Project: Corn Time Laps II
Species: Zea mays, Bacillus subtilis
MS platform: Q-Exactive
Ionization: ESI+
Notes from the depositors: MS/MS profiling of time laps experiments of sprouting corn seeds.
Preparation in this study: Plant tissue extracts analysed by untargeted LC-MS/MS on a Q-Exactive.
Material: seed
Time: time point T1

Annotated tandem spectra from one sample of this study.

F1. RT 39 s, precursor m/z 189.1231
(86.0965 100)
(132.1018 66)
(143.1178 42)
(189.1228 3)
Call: C8H17N2O3+; most likely C8H16N2O3 as [M+H]+. No structure assigned. Class: Carboxylic acids and derivatives. (p = 0.98).
Peak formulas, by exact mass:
  86.0965 C5H12N+ (loss of C3H5NO3)
  132.1018 C6H14NO2+ (loss of C2H3NO)
  143.1178 C7H15N2O+ (loss of CH2O2)
  189.1228 C8H17N2O3+ (precursor)
Structure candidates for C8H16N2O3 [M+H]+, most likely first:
  0.16 Gly-Ile, CCC(C)C(NC(=O)CN)C(=O)O
  0.12 Gly-Leu, CC(C)CC(NC(=O)CN)C(=O)O
  0.72 other

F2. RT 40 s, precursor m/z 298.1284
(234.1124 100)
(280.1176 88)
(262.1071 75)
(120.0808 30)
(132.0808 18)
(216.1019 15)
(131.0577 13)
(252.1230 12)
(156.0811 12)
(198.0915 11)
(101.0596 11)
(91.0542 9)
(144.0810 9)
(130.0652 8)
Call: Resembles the [M+H]+ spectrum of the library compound (O=CC(NC(Cc1ccccc1)C(=O)O)C(O)C(O)C(O)CO, m/z 328.1391); the precursor differs by -CH2O. Formula C14H19NO6, [M+H]+. The link is tentative.
Peak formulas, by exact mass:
  91.0542 C7H7+
  120.0808 C8H10N+ (loss of C6H10O6)
  130.0652 C9H8N+ (loss of C5H12O6)
  132.0808 C9H10N+ (loss of C5H10O6)
  144.0810 C10H10N+ (loss of C4H10O6)
  156.0811 C11H10N+ (loss of C3H10O6)
  198.0915 C13H12NO+ (loss of CH8O5)
  216.1019 C13H14NO2+ (loss of CH6O4)
  234.1124 C13H16NO3+ (loss of CH2O2 + H2O)
  252.1230 C13H18NO4+ (loss of CH2O2)
  262.1071 C14H16NO4+ (loss of 2 H2O)
  280.1176 C14H18NO5+ (loss of H2O)

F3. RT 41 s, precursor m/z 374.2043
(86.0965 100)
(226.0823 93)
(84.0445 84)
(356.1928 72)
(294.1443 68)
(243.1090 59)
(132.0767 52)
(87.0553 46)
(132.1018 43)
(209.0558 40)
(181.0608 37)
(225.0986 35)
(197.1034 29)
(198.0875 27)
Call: C15H28N5O6+; most likely C15H27N5O6 as [M+H]+. No structure assigned. Class: Polypeptides. (p = 1.00).
Peak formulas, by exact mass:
  84.0445 C4H6NO+
  86.0965 C5H12N+
  87.0553 C3H7N2O+
  132.0767 C4H10N3O2+
  132.1018 C6H14NO2+
  181.0608 C8H9N2O3+ (loss of C7H19N3O3)
  198.0875 C8H12N3O3+ (loss of C7H16N2O3)
  225.0986 C9H13N4O3+ (loss of C6H15NO3)
  226.0823 C9H12N3O4+ (loss of C6H16N2O2)
  243.1090 C9H15N4O4+ (loss of C6H13NO2)
  294.1443 C14H20N3O4+ (loss of CH8N2O2)
  356.1928 C15H26N5O5+ (loss of H2O)

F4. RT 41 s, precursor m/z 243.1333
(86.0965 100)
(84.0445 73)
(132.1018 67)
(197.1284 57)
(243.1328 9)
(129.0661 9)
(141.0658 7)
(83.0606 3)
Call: The ion is C11H19N2O4+. Class: Carboxylic acids and derivatives. (p = 1.00).
Peak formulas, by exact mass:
  84.0445 C4H6NO+ (loss of C7H13NO3)
  86.0965 C5H12N+ (loss of C6H7NO4)
  129.0661 C5H9N2O2+ (loss of C6H10O2)
  132.1018 C6H14NO2+ (loss of C5H5NO2)
  141.0658 C6H9N2O2+ (loss of C5H10O2)
  197.1284 C10H17N2O2+ (loss of CH2O2)
  243.1328 C11H19N2O4+ (precursor)

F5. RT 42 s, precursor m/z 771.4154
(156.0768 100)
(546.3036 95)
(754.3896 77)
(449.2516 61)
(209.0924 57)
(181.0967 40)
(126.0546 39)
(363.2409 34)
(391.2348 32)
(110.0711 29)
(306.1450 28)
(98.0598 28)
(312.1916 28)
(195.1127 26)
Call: No annotation.

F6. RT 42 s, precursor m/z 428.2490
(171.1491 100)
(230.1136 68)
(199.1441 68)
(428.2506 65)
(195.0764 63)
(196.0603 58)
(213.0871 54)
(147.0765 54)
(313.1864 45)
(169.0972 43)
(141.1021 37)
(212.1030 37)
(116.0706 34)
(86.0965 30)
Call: C19H34N5O6+; most likely C19H33N5O6 as [M+H]+. No structure assigned. (p = 0.99).
Peak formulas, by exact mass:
  86.0965 C5H12N+
  116.0706 C5H10NO2+
  141.1021 C7H13N2O+
  147.0765 C5H11N2O3+
  169.0972 C8H13N2O2+
  171.1491 C9H19N2O+
  195.0764 C9H11N2O3+
  199.1441 C10H19N2O2+
  212.1030 C9H14N3O3+
  213.0871 C9H13N2O4+
  230.1136 C9H16N3O4+ (loss of C10H18N2O2)
  313.1864 C14H25N4O4+ (loss of C5H9NO2)
  428.2506 C19H34N5O6+ (precursor)

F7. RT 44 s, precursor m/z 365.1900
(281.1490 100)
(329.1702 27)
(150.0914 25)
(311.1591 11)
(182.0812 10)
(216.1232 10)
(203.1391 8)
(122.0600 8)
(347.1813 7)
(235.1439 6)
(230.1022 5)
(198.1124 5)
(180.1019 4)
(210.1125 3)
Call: C15H29N2O8+; most likely C15H28N2O8 as [M+H]+. No structure assigned. (p = 0.96).
Peak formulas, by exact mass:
  122.0600 C7H8NO+
  150.0914 C9H12NO+
  180.1019 C10H14NO2+ (loss of C5H15NO6)
  182.0812 C9H12NO3+ (loss of C6H17NO5)
  198.1124 C10H16NO3+ (loss of C5H13NO5)
  203.1391 C9H19N2O3+ (loss of C6H10O5)
  216.1232 C10H18NO4+ (loss of C5H11NO4)
  230.1022 C10H16NO5+ (loss of C5H13NO3)
  235.1439 C13H19N2O2+ (loss of C2H10O6)
  281.1490 C14H21N2O4+ (loss of CH8O4)
  311.1591 C15H23N2O5+ (loss of 3 H2O)
  329.1702 C15H25N2O6+ (loss of 2 H2O)
  347.1813 C15H27N2O7+ (loss of H2O)

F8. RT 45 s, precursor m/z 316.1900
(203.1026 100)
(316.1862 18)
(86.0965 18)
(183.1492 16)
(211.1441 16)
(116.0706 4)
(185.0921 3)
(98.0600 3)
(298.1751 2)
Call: No annotation.

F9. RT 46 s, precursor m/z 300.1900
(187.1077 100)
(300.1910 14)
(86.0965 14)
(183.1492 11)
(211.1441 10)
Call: C14H26N3O4+; most likely C14H25N3O4 as [M+H]+. No structure assigned. (p = 0.96).
Peak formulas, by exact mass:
  86.0965 C5H12N+
  183.1492 C10H19N2O+ (loss of C4H7NO3)
  187.1077 C8H15N2O3+ (loss of C6H11NO)
  211.1441 C11H19N2O2+ (loss of C3H7NO2)
  300.1910 C14H26N3O4+ (precursor)

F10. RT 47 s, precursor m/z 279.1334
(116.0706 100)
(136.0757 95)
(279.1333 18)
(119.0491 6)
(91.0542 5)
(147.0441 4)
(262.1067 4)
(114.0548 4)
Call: The ion is C14H19N2O4+. Class: Carboxylic acids and derivatives. May be an in-source fragment. (p = 1.00).
Peak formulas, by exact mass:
  91.0542 C7H7+ (loss of C7H12N2O4)
  114.0548 C5H8NO2+ (loss of C9H11NO2)
  116.0706 C5H10NO2+ (loss of C9H9NO2)
  119.0491 C8H7O+ (loss of C6H12N2O3)
  136.0757 C8H10NO+ (loss of C6H9NO3)
  147.0441 C9H7O2+ (loss of C5H12N2O2)
  262.1067 C14H16NO4+ (loss of NH3)
  279.1333 C14H19N2O4+ (precursor)

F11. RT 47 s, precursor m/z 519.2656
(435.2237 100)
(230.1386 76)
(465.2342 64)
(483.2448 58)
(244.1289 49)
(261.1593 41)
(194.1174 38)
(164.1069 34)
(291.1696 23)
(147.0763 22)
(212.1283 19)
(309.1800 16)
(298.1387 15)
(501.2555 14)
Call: C22H39N4O10+; most likely C22H38N4O10 as [M+H]+. No structure assigned. Class: Carboxylic acids and derivatives. (p = 0.94).
Peak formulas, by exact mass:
  147.0763 C5H11N2O3+
  164.1069 C10H14NO+
  194.1174 C11H16NO2+
  212.1283 C11H18NO3+
  230.1386 C11H20NO4+
  244.1289 C10H18N3O4+
  261.1593 C15H21N2O2+
  291.1696 C16H23N2O3+
  298.1387 C13H20N3O5+
  309.1800 C16H25N2O4+
  465.2342 C22H33N4O7+ (loss of 3 H2O)
  483.2448 C22H35N4O8+ (loss of 2 H2O)
  501.2555 C22H37N4O9+ (loss of H2O)

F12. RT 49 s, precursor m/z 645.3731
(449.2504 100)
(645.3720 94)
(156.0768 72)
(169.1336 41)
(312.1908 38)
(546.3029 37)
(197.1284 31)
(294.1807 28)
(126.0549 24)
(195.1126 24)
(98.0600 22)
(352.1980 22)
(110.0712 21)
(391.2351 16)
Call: C31H49N8O7+; most likely C31H48N8O7 as [M+H]+. No structure assigned. Class: Polypeptides. (p = 0.97).
Peak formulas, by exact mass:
  98.0600 C5H8NO+
  110.0712 C5H8N3+
  126.0549 C6H8NO2+
  156.0768 C6H10N3O2+
  169.1336 C9H17N2O+
  195.1126 C10H15N2O2+
  197.1284 C10H17N2O2+
  294.1807 C15H24N3O3+
  352.1980 C16H26N5O4+
  546.3029 C26H40N7O6+ (loss of C5H9NO)
  645.3720 C31H49N8O7+ (precursor)
Structure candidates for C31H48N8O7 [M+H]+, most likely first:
  0.16 CC(C)C(N)C(=O)N1CCCC1C(=O)N1CCCC1C(=O)N1CCCC1C(=O)NC(C(=O)NC(Cc1cnc[nH]1)C(=O)O)C(C)C (in silico)
  0.84 other

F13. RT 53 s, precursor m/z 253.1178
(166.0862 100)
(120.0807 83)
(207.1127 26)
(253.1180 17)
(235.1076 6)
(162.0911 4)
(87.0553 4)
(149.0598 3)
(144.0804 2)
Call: Formula C12H16N2O4, ion [M+H]+. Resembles Ser-phe (NC(CO)C(=O)NC(Cc1ccccc1)C(=O)O) but not peak for peak; possibly an isomer. (Organic acids and derivatives / Carboxylic acids and derivatives).
Peak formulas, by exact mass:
  87.0553 C3H7N2O+ (loss of C9H10O3)
  120.0807 C8H10N+ (loss of C4H7NO4)
  144.0804 C10H10N+ (loss of C2H7NO4)
  149.0598 C9H9O2+ (loss of C3H8N2O2)
  162.0911 C10H12NO+ (loss of C2H5NO3)
  166.0862 C9H12NO2+ (loss of C3H5NO2)
  207.1127 C11H15N2O2+ (loss of CH2O2)
  235.1076 C12H15N2O3+ (loss of H2O)
  253.1180 C12H17N2O4+ (precursor)

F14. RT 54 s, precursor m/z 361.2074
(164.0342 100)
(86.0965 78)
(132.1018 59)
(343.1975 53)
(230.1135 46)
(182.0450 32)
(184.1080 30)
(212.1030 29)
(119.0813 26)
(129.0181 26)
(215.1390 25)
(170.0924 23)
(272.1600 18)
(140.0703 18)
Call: C15H29N4O6+; most likely C15H28N4O6 as [M+H]+. No structure assigned. (p = 1.00).
Peak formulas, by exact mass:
  86.0965 C5H12N+
  119.0813 C4H11N2O2+
  129.0181 C5H5O4+
  132.1018 C6H14NO2+
  140.0703 C7H10NO2+
  164.0342 C8H6NO3+ (loss of C7H23N3O3)
  170.0924 C7H12N3O2+ (loss of C8H17NO4)
  182.0450 C8H8NO4+ (loss of C7H21N3O2)
  184.1080 C8H14N3O2+ (loss of C7H15NO4)
  212.1030 C9H14N3O3+ (loss of C6H15NO3)
  215.1390 C10H19N2O3+ (loss of C5H10N2O3)
  230.1135 C9H16N3O4+ (loss of C6H13NO2)
  272.1600 C12H22N3O4+ (loss of C3H7NO2)
  343.1975 C15H27N4O5+ (loss of H2O)

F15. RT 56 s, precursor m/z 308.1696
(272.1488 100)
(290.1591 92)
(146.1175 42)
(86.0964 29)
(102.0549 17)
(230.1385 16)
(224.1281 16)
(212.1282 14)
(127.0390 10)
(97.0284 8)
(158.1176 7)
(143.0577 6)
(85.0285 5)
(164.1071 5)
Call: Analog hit: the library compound | CC(C)CC(NC(C=O)C(O)C(O)C(O)CO)C(=O)O | [M+H]+ | delta +14.0157 | +CH2. That gives C13H25NO7 ([M+H]+). Probably one more CH2 (methylated form or homolog); the site is not known. The link is tentative.
Peak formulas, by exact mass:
  85.0285 C4H5O2+
  86.0964 C5H12N+
  97.0284 C5H5O2+
  127.0390 C6H7O3+ (loss of C7H19NO4)
  146.1175 C7H16NO2+ (loss of C6H10O5)
  158.1176 C8H16NO2+ (loss of C5H10O5)
  164.1071 C10H14NO+ (loss of C3H12O6)
  212.1282 C11H18NO3+ (loss of C2H8O4)
  224.1281 C12H18NO3+ (loss of CH8O4)
  230.1385 C11H20NO4+ (loss of C2H6O3)
  272.1488 C13H22NO5+ (loss of 2 H2O)
  290.1591 C13H24NO6+ (loss of H2O)

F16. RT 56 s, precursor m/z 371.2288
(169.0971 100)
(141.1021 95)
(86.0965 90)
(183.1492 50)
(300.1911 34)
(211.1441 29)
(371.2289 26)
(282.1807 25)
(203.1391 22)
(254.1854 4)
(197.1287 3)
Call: C17H31N4O5+; most likely C17H30N4O5 as [M+H]+. No structure assigned. Class: Polypeptides. (p = 1.00).
Peak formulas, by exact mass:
  86.0965 C5H12N+
  141.1021 C7H13N2O+
  169.0971 C8H13N2O2+
  183.1492 C10H19N2O+ (loss of C7H12N2O4)
  203.1391 C9H19N2O3+ (loss of C8H12N2O2)
  211.1441 C11H19N2O2+ (loss of C6H12N2O3)
  282.1807 C14H24N3O3+ (loss of C3H7NO2)
  300.1911 C14H26N3O4+ (loss of C3H5NO)
  371.2289 C17H31N4O5+ (precursor)
Structure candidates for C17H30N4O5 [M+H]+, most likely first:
  0.16 CC(C)CC(NC(=O)C1CCCN1C(=O)C(C)N)C(=O)NC(C)C(=O)O (in silico)
  0.84 other

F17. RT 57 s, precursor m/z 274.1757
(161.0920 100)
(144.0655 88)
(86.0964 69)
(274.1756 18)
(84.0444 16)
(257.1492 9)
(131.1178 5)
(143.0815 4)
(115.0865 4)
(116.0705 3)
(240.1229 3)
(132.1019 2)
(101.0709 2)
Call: The ion is C12H24N3O4+. Class: Carboxylic acids and derivatives. (p = 1.00).
Peak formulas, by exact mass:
  84.0444 C4H6NO+ (loss of C8H18N2O3)
  86.0964 C5H12N+ (loss of C7H12N2O4)
  115.0865 C5H11N2O+ (loss of C7H13NO3)
  131.1178 C6H15N2O+ (loss of C6H9NO3)
  143.0815 C6H11N2O2+ (loss of C6H13NO2)
  144.0655 C6H10NO3+ (loss of C6H14N2O)
  161.0920 C6H13N2O3+ (loss of C6H11NO)
  257.1492 C12H21N2O4+ (loss of NH3)
  274.1756 C12H24N3O4+ (precursor)

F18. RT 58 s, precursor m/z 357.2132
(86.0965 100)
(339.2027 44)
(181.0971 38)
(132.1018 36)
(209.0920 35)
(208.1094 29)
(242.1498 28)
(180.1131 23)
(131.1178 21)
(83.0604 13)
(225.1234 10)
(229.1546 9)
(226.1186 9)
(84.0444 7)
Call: Ion formula probably C16H29N4O5+. (p = 0.79).
Peak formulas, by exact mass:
  83.0604 C4H7N2+
  84.0444 C4H6NO+
  86.0965 C5H12N+
  131.1178 C6H15N2O+
  132.1018 C6H14NO2+
  180.1131 C9H14N3O+ (loss of C7H15NO4)
  181.0971 C9H13N2O2+ (loss of C7H16N2O3)
  209.0920 C10H13N2O3+ (loss of C6H16N2O2)
  225.1234 C11H17N2O3+ (loss of C5H12N2O2)
  226.1186 C10H16N3O3+ (loss of C6H13NO2)
  229.1546 C11H21N2O3+ (loss of C5H8N2O2)
  242.1498 C11H20N3O3+ (loss of C5H9NO2)
  339.2027 C16H27N4O4+ (loss of H2O)

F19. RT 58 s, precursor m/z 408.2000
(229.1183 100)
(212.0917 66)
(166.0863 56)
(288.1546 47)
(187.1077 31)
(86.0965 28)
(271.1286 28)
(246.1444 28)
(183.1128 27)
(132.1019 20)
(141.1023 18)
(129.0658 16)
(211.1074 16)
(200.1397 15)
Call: C16H30N3O9+; most likely C16H29N3O9 as [M+H]+. No structure assigned. (p = 1.00).
Peak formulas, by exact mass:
  86.0965 C5H12N+
  129.0658 C5H9N2O2+
  132.1019 C6H14NO2+
  141.1023 C7H13N2O+
  166.0863 C9H12NO2+
  183.1128 C9H15N2O2+
  187.1077 C8H15N2O3+
  200.1397 C9H18N3O2+
  211.1074 C10H15N2O3+ (loss of C6H15NO6)
  212.0917 C10H14NO4+ (loss of C6H16N2O5)
  229.1183 C10H17N2O4+ (loss of C6H13NO5)
  246.1444 C10H20N3O4+ (loss of C6H10O5)
  271.1286 C12H19N2O5+ (loss of C4H11NO4)
  288.1546 C12H22N3O5+ (loss of C4H8O4)
Structure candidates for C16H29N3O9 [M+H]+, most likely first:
  0.11 CC(C)CC(NC(=O)C(N)CC(=O)NC1OC(CO)C(O)C(O)C1O)C(=O)O (in silico)
  0.04 CCC(C)C(NC(=O)C(N)CC(=O)NC1OC(CO)C(O)C(O)C1O)C(=O)O (in silico)
  0.85 other

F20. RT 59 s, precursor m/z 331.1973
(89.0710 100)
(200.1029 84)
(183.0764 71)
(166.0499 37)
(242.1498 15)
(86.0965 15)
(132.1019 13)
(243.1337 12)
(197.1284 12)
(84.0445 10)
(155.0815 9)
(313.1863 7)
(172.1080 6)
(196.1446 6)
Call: The ion is C14H27N4O5+. Class: Polypeptides. (p = 1.00).
Peak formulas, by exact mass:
  84.0445 C4H6NO+
  86.0965 C5H12N+
  89.0710 C3H9N2O+
  132.1019 C6H14NO2+ (loss of C8H13N3O3)
  155.0815 C7H11N2O2+ (loss of C7H16N2O3)
  166.0499 C8H8NO3+ (loss of C6H19N3O2)
  172.1080 C7H14N3O2+ (loss of C7H13NO3)
  183.0764 C8H11N2O3+ (loss of C6H16N2O2)
  196.1446 C10H18N3O+ (loss of C4H9NO4)
  197.1284 C10H17N2O2+ (loss of C4H10N2O3)
  200.1029 C8H14N3O3+ (loss of C6H13NO2)
  242.1498 C11H20N3O3+ (loss of C3H7NO2)
  243.1337 C11H19N2O4+ (loss of C3H8N2O)
  313.1863 C14H25N4O4+ (loss of H2O)

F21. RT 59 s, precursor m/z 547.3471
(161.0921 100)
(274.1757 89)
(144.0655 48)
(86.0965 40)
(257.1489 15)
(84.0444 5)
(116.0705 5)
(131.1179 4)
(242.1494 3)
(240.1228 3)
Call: The ion is C24H47N6O8+. Class: Carboxylic acids and derivatives. (p = 0.99).
Peak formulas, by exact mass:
  84.0444 C4H6NO+
  86.0965 C5H12N+
  116.0705 C5H10NO2+
  144.0655 C6H10NO3+
  161.0921 C6H13N2O3+
  274.1757 C12H24N3O4+

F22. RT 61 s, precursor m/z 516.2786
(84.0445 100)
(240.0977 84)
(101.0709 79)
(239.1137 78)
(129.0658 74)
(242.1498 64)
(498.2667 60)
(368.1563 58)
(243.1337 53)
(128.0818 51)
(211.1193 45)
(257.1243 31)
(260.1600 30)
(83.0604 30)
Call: C21H38N7O8+; most likely C21H37N7O8 as [M+H]+. No structure assigned. Class: Polypeptides. (p = 0.98).
Peak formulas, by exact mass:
  83.0604 C4H7N2+
  84.0445 C4H6NO+
  101.0709 C4H9N2O+
  128.0818 C5H10N3O+
  129.0658 C5H9N2O2+
  211.1193 C9H15N4O2+
  242.1498 C11H20N3O3+
  368.1563 C15H22N5O6+ (loss of C6H16N2O2)
  498.2667 C21H36N7O7+ (loss of H2O)
Structure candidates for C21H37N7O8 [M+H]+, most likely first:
  0.07 CC(C)CC(NC(=O)C(CCC(N)=O)NC(=O)C(CCC(N)=O)NC(=O)C(N)CCC(N)=O)C(=O)O (in silico)
  0.05 CCC(C)C(NC(=O)C(CCC(N)=O)NC(=O)C(CCC(N)=O)NC(=O)C(N)CCC(N)=O)C(=O)O (in silico)
  0.88 other

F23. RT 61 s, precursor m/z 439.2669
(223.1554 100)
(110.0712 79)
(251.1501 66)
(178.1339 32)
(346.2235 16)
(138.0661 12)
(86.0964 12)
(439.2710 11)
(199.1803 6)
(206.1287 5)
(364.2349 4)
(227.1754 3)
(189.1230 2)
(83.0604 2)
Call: C20H35N6O5+; most likely C20H34N6O5 as [M+H]+. No structure assigned. Class: Polypeptides. (p = 1.00).
Peak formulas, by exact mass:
  86.0964 C5H12N+
  110.0712 C5H8N3+
  138.0661 C6H8N3O+
  178.1339 C10H16N3+
  199.1803 C11H23N2O+
  206.1287 C11H16N3O+
  251.1501 C12H19N4O2+ (loss of C8H16N2O3)
  346.2235 C18H28N5O2+ (loss of C2H7NO3)
  364.2349 C18H30N5O3+ (loss of C2H5NO2)
  439.2710 C20H35N6O5+ (precursor)

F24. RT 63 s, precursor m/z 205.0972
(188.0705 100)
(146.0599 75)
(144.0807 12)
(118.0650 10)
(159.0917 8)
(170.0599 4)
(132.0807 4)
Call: Putatively Tryptophan (C11H12N2O2, [M+H]+): NC(Cc1c[nH]c2ccccc12)C(=O)O Ambiguous: O=C(O)CNCc1c[nH]c2ccccc12 fits too. Compound class: Organoheterocyclic compounds / Indoles and derivatives.
Peak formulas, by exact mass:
  118.0650 C8H8N+ (loss of C3H5NO2)
  132.0807 C9H10N+ (loss of C2H3NO2)
  144.0807 C10H10N+ (loss of CH3NO2)
  146.0599 C9H8NO+ (loss of C2H5NO)
  159.0917 C10H11N2+ (loss of CH2O2)
  170.0599 C11H8NO+ (loss of H2O + NH3)
  188.0705 C11H10NO2+ (loss of NH3)

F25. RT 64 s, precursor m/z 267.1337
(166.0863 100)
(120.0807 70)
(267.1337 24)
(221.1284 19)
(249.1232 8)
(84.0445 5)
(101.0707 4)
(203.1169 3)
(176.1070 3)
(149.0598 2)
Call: The ion is C13H19N2O4+. Class: Carboxylic acids and derivatives. May be an in-source fragment. (p = 1.00).
Peak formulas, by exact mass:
  84.0445 C4H6NO+ (loss of C9H13NO3)
  101.0707 C4H9N2O+ (loss of C9H10O3)
  120.0807 C8H10N+ (loss of C5H9NO4)
  166.0863 C9H12NO2+ (loss of C4H7NO2)
  221.1284 C12H17N2O2+ (loss of CH2O2)
  249.1232 C13H17N2O3+ (loss of H2O)
  267.1337 C13H19N2O4+ (precursor)

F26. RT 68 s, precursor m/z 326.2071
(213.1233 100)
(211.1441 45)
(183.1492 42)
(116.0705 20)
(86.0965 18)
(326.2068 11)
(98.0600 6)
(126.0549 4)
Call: C16H28N3O4+; most likely C16H27N3O4 as [M+H]+. No structure assigned. Class: Polypeptides. (p = 0.99).
Peak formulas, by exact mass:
  86.0965 C5H12N+
  98.0600 C5H8NO+
  116.0705 C5H10NO2+
  126.0549 C6H8NO2+
  183.1492 C10H19N2O+ (loss of C6H9NO3)
  211.1441 C11H19N2O2+ (loss of C5H9NO2)
  213.1233 C10H17N2O3+ (loss of C6H11NO)
  326.2068 C16H28N3O4+ (precursor)
Structure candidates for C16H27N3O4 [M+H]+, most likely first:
  0.47 Ile-Pro-Pro, CCC(C)C(N)C(=O)N1CCCC1C(=O)N1CCCC1C(=O)O
  0.32 Leu-Pro-Pro, CC(C)CC(N)C(=O)N1CCCC1C(=O)N1CCCC1C(=O)O
  0.21 other

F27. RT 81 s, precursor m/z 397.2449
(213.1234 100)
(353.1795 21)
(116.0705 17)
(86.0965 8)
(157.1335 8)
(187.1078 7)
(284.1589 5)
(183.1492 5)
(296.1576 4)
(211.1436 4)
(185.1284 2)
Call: C19H33N4O5+; most likely C19H32N4O5 as [M+H]+. No structure assigned. Class: Polypeptides. (p = 1.00).
Peak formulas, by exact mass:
  86.0965 C5H12N+
  116.0705 C5H10NO2+
  157.1335 C8H17N2O+
  183.1492 C10H19N2O+
  187.1078 C8H15N2O3+
  211.1436 C11H19N2O2+ (loss of C8H14N2O3)
  213.1234 C10H17N2O3+ (loss of C9H16N2O2)
  284.1589 C13H22N3O4+ (loss of C6H11NO)
  353.1795 C16H25N4O5+ (loss of C3H8)
Structure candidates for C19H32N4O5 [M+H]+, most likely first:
  0.06 CCC(C)C(N)C(=O)NC(C)C(=O)N1CCCC1C(=O)N1CCCC1C(=O)O (in silico)
  0.06 CC(C)CC(N)C(=O)NC(C)C(=O)N1CCCC1C(=O)N1CCCC1C(=O)O (in silico)
  0.88 other

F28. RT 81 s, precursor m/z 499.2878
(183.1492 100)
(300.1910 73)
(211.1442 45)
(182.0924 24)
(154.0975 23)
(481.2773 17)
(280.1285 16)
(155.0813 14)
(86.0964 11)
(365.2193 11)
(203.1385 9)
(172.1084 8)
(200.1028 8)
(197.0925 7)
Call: C22H39N6O7+; most likely C22H38N6O7 as [M+H]+. No structure assigned. Class: Polypeptides. (p = 0.99).
Peak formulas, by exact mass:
  86.0964 C5H12N+
  154.0975 C7H12N3O+
  155.0813 C7H11N2O2+
  172.1084 C7H14N3O2+
  182.0924 C8H12N3O2+
  183.1492 C10H19N2O+
  197.0925 C9H13N2O3+
  200.1028 C8H14N3O3+
  203.1385 C9H19N2O3+
  211.1442 C11H19N2O2+
  280.1285 C13H18N3O4+
  300.1910 C14H26N3O4+ (loss of C8H13N3O3)
  365.2193 C18H29N4O4+ (loss of C4H10N2O3)
  481.2773 C22H37N6O6+ (loss of H2O)
Structure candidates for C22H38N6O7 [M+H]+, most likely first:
  0.11 CC(C)CC(NC(=O)C1CCCN1C(=O)C(C)NC(=O)C(N)CCC(N)=O)C(=O)NC(C)C(=O)O (in silico)
  0.89 other

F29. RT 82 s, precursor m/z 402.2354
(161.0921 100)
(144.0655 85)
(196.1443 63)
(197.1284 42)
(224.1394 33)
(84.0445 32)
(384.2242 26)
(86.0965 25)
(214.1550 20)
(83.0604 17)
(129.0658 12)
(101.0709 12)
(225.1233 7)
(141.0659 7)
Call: C17H32N5O6+; most likely C17H31N5O6 as [M+H]+. No structure assigned. Class: Polypeptides. (p = 1.00).
Peak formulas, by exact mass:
  83.0604 C4H7N2+
  84.0445 C4H6NO+
  86.0965 C5H12N+
  101.0709 C4H9N2O+
  129.0658 C5H9N2O2+
  141.0659 C6H9N2O2+
  144.0655 C6H10NO3+
  161.0921 C6H13N2O3+
  196.1443 C10H18N3O+
  197.1284 C10H17N2O2+
  214.1550 C10H20N3O2+ (loss of C7H12N2O4)
  224.1394 C11H18N3O2+ (loss of C6H14N2O4)
  225.1233 C11H17N2O3+ (loss of C6H15N3O3)
  384.2242 C17H30N5O5+ (loss of H2O)
Structure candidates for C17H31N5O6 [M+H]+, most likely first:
  0.19 COC(=O)C(CCC(N)=O)NC(=O)C(CC(C)C)NC(=O)C(N)CCC(N)=O (in silico)
  0.81 other

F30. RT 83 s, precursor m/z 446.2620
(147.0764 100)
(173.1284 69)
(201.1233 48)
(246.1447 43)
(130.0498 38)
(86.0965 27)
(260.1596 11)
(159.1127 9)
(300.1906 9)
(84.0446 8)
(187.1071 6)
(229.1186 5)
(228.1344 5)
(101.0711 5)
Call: C19H36N5O7+; most likely C19H35N5O7 as [M+H]+. No structure assigned. (p = 0.96).
Peak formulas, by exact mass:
  84.0446 C4H6NO+
  86.0965 C5H12N+
  101.0711 C4H9N2O+
  130.0498 C5H8NO3+
  147.0764 C5H11N2O3+
  159.1127 C7H15N2O2+
  173.1284 C8H17N2O2+
  187.1071 C8H15N2O3+
  201.1233 C9H17N2O3+
  228.1344 C10H18N3O3+
  229.1186 C10H17N2O4+
  246.1447 C10H20N3O4+
  260.1596 C11H22N3O4+ (loss of C8H14N2O3)
  300.1906 C14H26N3O4+ (loss of C5H10N2O3)
